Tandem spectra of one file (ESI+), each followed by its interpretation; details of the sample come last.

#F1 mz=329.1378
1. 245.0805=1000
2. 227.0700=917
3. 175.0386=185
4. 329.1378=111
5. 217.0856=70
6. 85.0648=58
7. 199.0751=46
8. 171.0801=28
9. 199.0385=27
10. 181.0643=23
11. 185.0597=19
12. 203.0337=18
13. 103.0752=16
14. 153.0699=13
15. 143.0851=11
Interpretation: Ion formula C19H21O5+; adduct and structure open. Class: Coumarins and derivatives. Estimated probability 1.00. It comes off at 7.7 min.
Fragment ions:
329.1378 precursor
245.0805 C14H13O4+ loss of C5H8O
227.0700 C14H11O3+ loss of C5H10O2
217.0856 C13H13O3+ loss of C6H8O2
199.0751 C13H11O2+ loss of C6H10O3
175.0386 C10H7O3+ loss of C9H14O2
85.0648 C5H9O+

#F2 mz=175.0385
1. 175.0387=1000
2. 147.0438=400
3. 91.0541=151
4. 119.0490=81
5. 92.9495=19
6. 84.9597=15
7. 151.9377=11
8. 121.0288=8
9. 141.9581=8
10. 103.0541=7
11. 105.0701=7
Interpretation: Ion formula C10H7O3+; adduct and structure open. Estimated probability 1.00. It comes off at 7.7 min.
Fragment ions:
175.0387 precursor
147.0438 C9H7O2+ loss of CO
119.0490 C8H7O+ loss of C2O2
91.0541 C7H7+ loss of C3O3

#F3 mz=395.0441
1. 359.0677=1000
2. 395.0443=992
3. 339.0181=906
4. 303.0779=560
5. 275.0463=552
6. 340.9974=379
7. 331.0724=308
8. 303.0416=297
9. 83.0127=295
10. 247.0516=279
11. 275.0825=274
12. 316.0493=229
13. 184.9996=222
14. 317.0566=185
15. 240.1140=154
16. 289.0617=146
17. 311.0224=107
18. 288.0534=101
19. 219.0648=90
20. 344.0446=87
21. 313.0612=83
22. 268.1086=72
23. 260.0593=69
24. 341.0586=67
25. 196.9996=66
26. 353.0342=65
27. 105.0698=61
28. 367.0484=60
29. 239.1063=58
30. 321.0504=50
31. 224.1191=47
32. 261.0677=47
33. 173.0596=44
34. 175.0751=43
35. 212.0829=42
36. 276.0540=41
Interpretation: Formula C19H16Cl2O5, ion [M+H]+. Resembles Ustin II (CC=C(C)c1c(Cl)c(O)c(C)c2c1Oc1cc(O)c(Cl)c(C)c1C(=O)O2) but not peak for peak; possibly an isomer. Class: Phenylpropanoids and polyketides > Depsides and depsidones. It comes off at 7.8 min.
Fragment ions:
395.0443 precursor
359.0677 C19H16ClO5+ loss of HCl
340.9974 C15H11Cl2O5+ loss of C4H6
339.0181 C16H13Cl2O4+ loss of C3H4O
331.0724 C18H16ClO4+ loss of CHClO
316.0493 C17H13ClO4+•
303.0779 C17H16ClO3+ loss of C2HClO2
303.0416 C16H12ClO4+ loss of C3H5ClO
289.0617 C16H14ClO3+ loss of C3H3ClO2
288.0534 C16H13ClO3+•
275.0825 C16H16ClO2+ loss of C3HClO3
275.0463 C15H12ClO3+ loss of C4H5ClO2
261.0677 C15H14ClO2+ loss of C4H3ClO3
247.0516 C14H12ClO2+ loss of C5H5ClO3
240.1140 C16H16O2+•
239.1063 C16H15O2+ loss of C3H2Cl2O3
196.9996 C9H6ClO3+ loss of C10H11ClO2
184.9996 C8H6ClO3+

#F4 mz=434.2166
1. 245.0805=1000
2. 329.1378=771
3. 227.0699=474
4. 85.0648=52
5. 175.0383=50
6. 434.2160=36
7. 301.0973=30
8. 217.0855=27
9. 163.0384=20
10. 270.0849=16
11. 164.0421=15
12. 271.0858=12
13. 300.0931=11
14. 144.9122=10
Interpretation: Ion formula C23H32NO7+; adduct and structure open. Class: Coumarins and derivatives. Estimated probability 1.00. It comes off at 7.8 min.
Fragment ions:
434.2160 precursor
329.1378 C19H21O5+ loss of C4H11NO2
245.0805 C14H13O4+ loss of C9H19NO3
227.0699 C14H11O3+
175.0383 C10H7O3+
85.0648 C5H9O+

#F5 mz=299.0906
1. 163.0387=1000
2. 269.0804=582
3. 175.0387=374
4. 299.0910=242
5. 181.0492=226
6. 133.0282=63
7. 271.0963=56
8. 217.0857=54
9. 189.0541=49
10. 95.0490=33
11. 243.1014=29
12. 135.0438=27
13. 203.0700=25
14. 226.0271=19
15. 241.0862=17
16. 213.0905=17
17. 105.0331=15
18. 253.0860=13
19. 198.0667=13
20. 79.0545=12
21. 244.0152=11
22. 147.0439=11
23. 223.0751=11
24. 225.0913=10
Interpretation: Ion formula C17H15O5+; adduct and structure open. Estimated probability 0.97. It comes off at 7.8 min.
Fragment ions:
299.0910 precursor
271.0963 C16H15O4+ loss of CO
269.0804 C16H13O4+ loss of CH2O
217.0857 C13H13O3+ loss of C4H2O2
189.0541 C11H9O3+ loss of C6H6O2
181.0492 C9H9O4+ loss of C8H6O
175.0387 C10H7O3+ loss of C7H8O2
163.0387 C9H7O3+ loss of C8H8O2
133.0282 C8H5O2+ loss of C9H10O3

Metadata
MS platform: Q Exactive
Material: NIH natural product standard mixture
Treatment: post-column water (control)
Title: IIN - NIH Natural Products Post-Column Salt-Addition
